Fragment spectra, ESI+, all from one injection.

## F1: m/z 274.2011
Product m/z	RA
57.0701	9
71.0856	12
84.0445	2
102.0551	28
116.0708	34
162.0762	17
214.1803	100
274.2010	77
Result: Ion formula C14H28NO4+; adduct and structure open. Class: Carboxylic acids and derivatives. RT 13.9 min.
Peaks:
- 57.0701 = C4H9+
- 71.0856 = C5H11+
- 102.0551 = C4H8NO2+
- 116.0708 = C5H10NO2+
- 162.0762 = C6H12NO4+
- 214.1803 = C12H24NO2+
- 274.2010 = precursor

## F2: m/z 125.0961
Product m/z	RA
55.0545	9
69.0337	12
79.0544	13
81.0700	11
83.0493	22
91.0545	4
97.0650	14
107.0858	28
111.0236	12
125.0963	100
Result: Ion formula C8H13O+; adduct and structure open. RT 14.0 min.
Peaks:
- 55.0545 = C4H7+
- 69.0337 = C4H5O+
- 79.0544 = C6H7+
- 81.0700 = C6H9+
- 83.0493 = C5H7O+
- 91.0545 = C7H7+
- 97.0650 = C6H9O+
- 107.0858 = C8H11+
- 125.0963 = precursor

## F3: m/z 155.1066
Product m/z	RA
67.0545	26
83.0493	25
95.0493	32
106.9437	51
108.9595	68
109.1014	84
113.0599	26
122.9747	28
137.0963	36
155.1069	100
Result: Likely formula C9H14O2 ([M+H]+, ion C9H15O2+). RT 14.0 min.
Peaks:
- 67.0545 = C5H7+
- 83.0493 = C5H7O+
- 95.0493 = C6H7O+
- 109.1014 = C8H13+
- 113.0599 = C6H9O2+
- 137.0963 = C9H13O+
- 155.1069 = precursor

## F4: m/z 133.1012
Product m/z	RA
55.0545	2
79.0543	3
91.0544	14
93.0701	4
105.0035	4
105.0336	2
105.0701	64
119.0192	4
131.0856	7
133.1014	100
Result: Ion formula C10H13+; adduct and structure open. RT 14.1 min.
Peaks:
- 79.0543 = C6H7+
- 91.0544 = C7H7+
- 93.0701 = C7H9+
- 105.0701 = C8H9+
- 133.1014 = precursor

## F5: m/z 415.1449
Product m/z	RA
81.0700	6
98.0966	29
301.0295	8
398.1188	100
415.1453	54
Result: [M+H]+ of C17H20F6N2O3: flecainide, O=C(NCC1CCCCN1)c1cc(OCC(F)(F)F)ccc1OCC(F)(F)F. RT 14.2 min.
Chance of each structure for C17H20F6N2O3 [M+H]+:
- flecainide, O=C(NCC1CCCCN1)c1cc(OCC(F)(F)F)ccc1OCC(F)(F)F (0.95)
- something else (0.05)
Peaks:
- 81.0700 = C6H9+
- 98.0966 = C6H12N+ from *CC1CCCCN1
- 301.0295 = C11H7F6O3+ from *C(=O)c1cc(OCC(F)(F)F)ccc1OCC(F)(F)F
- 398.1188 = C17H18F6NO3+
- 415.1453 = precursor

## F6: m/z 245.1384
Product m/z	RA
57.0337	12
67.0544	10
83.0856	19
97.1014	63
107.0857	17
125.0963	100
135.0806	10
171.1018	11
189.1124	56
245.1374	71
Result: Level 3: related to the [M+H]+ ion of Diethyl 2-methyl-3-oxosuccinate, CCOC(=O)C(=O)C(C)C(=O)OCC, with +C3H6 (+42.0470 Da). So [M+H]+ of C12H20O5. Treat the relationship as a lead only. RT 14.2 min.
Peaks:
- 57.0337 = C3H5O+
- 67.0544 = C5H7+
- 83.0856 = C6H11+
- 97.1014 = C7H13+
- 107.0857 = C8H11+
- 125.0963 = C8H13O+
- 135.0806 = C9H11O+
- 171.1018 = C9H15O3+
- 189.1124 = C9H17O4+
- 245.1374 = precursor

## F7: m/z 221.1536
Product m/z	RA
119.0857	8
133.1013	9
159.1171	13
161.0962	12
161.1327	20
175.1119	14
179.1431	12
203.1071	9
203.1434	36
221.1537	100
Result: Ion formula C14H21O2+; adduct and structure open. RT 14.2 min.
Peaks:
- 119.0857 = C9H11+
- 133.1013 = C10H13+
- 159.1171 = C12H15+
- 161.0962 = C11H13O+
- 161.1327 = C12H17+
- 175.1119 = C12H15O+
- 179.1431 = C12H19O+
- 203.1434 = C14H19O+
- 221.1537 = precursor

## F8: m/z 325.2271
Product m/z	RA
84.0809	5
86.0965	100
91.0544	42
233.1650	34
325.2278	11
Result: C21H29N2O, seen as [M]+. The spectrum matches Denatonium, CC[N+](CC)(CC(=O)Nc1c(C)cccc1C)Cc1ccccc1 (MSI level 2). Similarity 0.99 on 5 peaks. RT 14.2 min.
Peaks:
- 84.0809 = C5H10N+
- 86.0965 = C5H12N+
- 91.0544 = C7H7+ benzyl/tropylium
- 233.1650 = C14H21N2O+
- 325.2278 = precursor

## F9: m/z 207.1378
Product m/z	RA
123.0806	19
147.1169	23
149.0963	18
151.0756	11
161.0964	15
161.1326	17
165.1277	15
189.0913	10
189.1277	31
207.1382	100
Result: Ion formula C13H19O2+; adduct and structure open. RT 14.3 min.
Peaks:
- 123.0806 = C8H11O+
- 147.1169 = C11H15+
- 149.0963 = C10H13O+
- 151.0756 = C9H11O2+
- 161.0964 = C11H13O+
- 161.1326 = C12H17+
- 165.1277 = C11H17O+
- 189.1277 = C13H17O+
- 207.1382 = precursor

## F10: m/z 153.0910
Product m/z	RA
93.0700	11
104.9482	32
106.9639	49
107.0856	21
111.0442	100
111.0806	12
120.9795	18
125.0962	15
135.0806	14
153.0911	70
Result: Ion formula C9H13O2+; adduct and structure open. RT 14.4 min.
Peaks:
- 93.0700 = C7H9+
- 107.0856 = C8H11+
- 111.0442 = C6H7O2+
- 111.0806 = C7H11O+
- 125.0962 = C8H13O+
- 135.0806 = C9H11O+
- 153.0911 = precursor

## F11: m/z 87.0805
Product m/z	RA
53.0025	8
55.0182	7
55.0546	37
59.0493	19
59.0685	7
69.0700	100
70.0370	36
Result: Likely formula C5H10O ([M+H]+, ion C5H11O+). RT 14.4 min.
Chance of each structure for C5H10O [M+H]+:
- Pentanal, CCCCC=O (0.37)
- Isovaleraldehyde, CC(C)CC=O (0.07)
- 2-methylbutanal, CCC(C)C=O (0.06)
- 2-methyl-3-buten-2-ol, C=CC(C)(C)O (0.05)
- something else (0.45)
Peaks:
- 55.0546 = C4H7+
- 59.0493 = C3H7O+
- 69.0700 = C5H9+

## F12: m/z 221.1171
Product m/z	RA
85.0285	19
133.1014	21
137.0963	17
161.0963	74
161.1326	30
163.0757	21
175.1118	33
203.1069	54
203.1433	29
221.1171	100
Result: Ion formula C13H17O3+; adduct and structure open. RT 14.5 min.
Chance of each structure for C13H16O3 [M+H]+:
- CC(=O)C=CC12OC1(C)C=CC(=O)C2(C)C (0.11)
- something else (0.89)
Peaks:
- 85.0285 = C4H5O2+
- 133.1014 = C10H13+
- 137.0963 = C9H13O+
- 161.0963 = C11H13O+
- 163.0757 = C10H11O2+
- 175.1118 = C12H15O+
- 203.1069 = C13H15O2+
- 221.1171 = precursor

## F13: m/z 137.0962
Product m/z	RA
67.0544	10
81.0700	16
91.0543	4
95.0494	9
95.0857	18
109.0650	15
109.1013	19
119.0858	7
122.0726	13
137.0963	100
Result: Ion formula C9H13O+; adduct and structure open. Co-elutes with F12, which gives this ion as a fragment: possibly formed in the source. RT 14.5 min.
Peaks:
- 67.0544 = C5H7+
- 81.0700 = C6H9+
- 91.0543 = C7H7+
- 95.0494 = C6H7O+
- 95.0857 = C7H11+
- 109.0650 = C7H9O+
- 109.1013 = C8H13+
- 119.0858 = C9H11+
- 122.0726 = C8H10O+•
- 137.0963 = precursor

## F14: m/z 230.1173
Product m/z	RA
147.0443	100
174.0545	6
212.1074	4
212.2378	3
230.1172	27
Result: Ion formula C14H16NO2+; adduct and structure open. RT 14.7 min.
Peaks:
- 147.0443 = C9H7O2+
- 174.0545 = C10H8NO2+
- 230.1172 = precursor

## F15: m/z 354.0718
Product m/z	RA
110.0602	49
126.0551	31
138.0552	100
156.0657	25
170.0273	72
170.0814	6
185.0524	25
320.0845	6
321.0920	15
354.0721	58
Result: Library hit: 4'-O-Demethyl pantoprazole sulfide; C15H13F2N3O3S; [M+H]+; O(c1ccc2nc(SCc3[nH]ccc(=O)c3OC)[nH]c2c1)C(F)F. RT 14.7 min.
Peaks:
- 110.0602 = C6H8NO+
- 126.0551 = C6H8NO2+ from *c1[nH]ccc(=O)c1OC
- 138.0552 = C7H8NO2+ from *Cc1[nH]ccc(=O)c1OC
- 170.0273 = C7H8NO2S+ from *SCc1[nH]ccc(=O)c1OC
- 185.0524 = C8H7F2N2O+ from *c1nc2ccc(OC(F)F)cc2[nH]1
- 320.0845 = C15H12F2N3O3+
- 321.0920 = C15H13F2N3O3+•
- 354.0721 = precursor

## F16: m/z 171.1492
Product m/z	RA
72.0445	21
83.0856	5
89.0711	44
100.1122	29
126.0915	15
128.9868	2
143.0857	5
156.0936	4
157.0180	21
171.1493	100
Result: Likely formula C9H18N2O ([M+H]+, ion C9H19N2O+). RT 14.7 min.
Chance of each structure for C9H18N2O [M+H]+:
- 3-Cyclohexyl-1,1-dimethylurea, CN(C)C(=O)NC1CCCCC1 (0.05)
- 1-Cyclohexyl-3-ethylurea, CCNC(=O)NC1CCCCC1 (0.05)
- something else (0.90)
Peaks:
- 72.0445 = C3H6NO+
- 83.0856 = C6H11+
- 89.0711 = C3H9N2O+
- 100.1122 = C6H14N+
- 126.0915 = C7H12NO+
- 171.1493 = precursor

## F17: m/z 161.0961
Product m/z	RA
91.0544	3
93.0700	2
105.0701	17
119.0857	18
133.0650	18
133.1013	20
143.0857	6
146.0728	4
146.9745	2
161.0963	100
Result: Ion formula C11H13O+; adduct and structure open. RT 14.7 min.
Peaks:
- 91.0544 = C7H7+
- 93.0700 = C7H9+
- 105.0701 = C8H9+
- 119.0857 = C9H11+
- 133.0650 = C9H9O+
- 133.1013 = C10H13+
- 143.0857 = C11H11+
- 146.0728 = C10H10O+•
- 161.0963 = precursor

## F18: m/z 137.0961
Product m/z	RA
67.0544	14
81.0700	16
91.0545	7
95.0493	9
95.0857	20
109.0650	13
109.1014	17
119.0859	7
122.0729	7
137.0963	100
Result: Ion formula C9H13O+; adduct and structure open. RT 14.9 min.
Peaks:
- 67.0544 = C5H7+
- 81.0700 = C6H9+
- 91.0545 = C7H7+
- 95.0493 = C6H7O+
- 95.0857 = C7H11+
- 109.0650 = C7H9O+
- 109.1014 = C8H13+
- 119.0859 = C9H11+
- 122.0729 = C8H10O+•
- 137.0963 = precursor

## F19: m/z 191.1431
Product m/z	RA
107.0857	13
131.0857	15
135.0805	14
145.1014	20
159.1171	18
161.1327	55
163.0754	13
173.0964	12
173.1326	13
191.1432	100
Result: Ion formula C13H19O+; adduct and structure open. RT 14.9 min.
Peaks:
- 107.0857 = C8H11+
- 131.0857 = C10H11+
- 135.0805 = C9H11O+
- 145.1014 = C11H13+
- 159.1171 = C12H15+
- 161.1327 = C12H17+
- 173.1326 = C13H17+
- 191.1432 = precursor

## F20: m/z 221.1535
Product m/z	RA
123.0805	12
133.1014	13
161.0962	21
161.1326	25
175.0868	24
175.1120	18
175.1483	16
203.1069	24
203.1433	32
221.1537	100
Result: Ion formula C14H21O2+; adduct and structure open. RT 14.9 min.
Peaks:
- 123.0805 = C8H11O+
- 133.1014 = C10H13+
- 161.0962 = C11H13O+
- 161.1326 = C12H17+
- 175.1120 = C12H15O+
- 175.1483 = C13H19+
- 203.1433 = C14H19O+
- 221.1537 = precursor

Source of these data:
MS platform: Q Exactive HF
Material: river surface water
Extract: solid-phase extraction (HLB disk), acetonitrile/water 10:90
Setting: river, Luxembourg monitoring
Method: LC-HRMS Q Exactive HF, positive mode
Project: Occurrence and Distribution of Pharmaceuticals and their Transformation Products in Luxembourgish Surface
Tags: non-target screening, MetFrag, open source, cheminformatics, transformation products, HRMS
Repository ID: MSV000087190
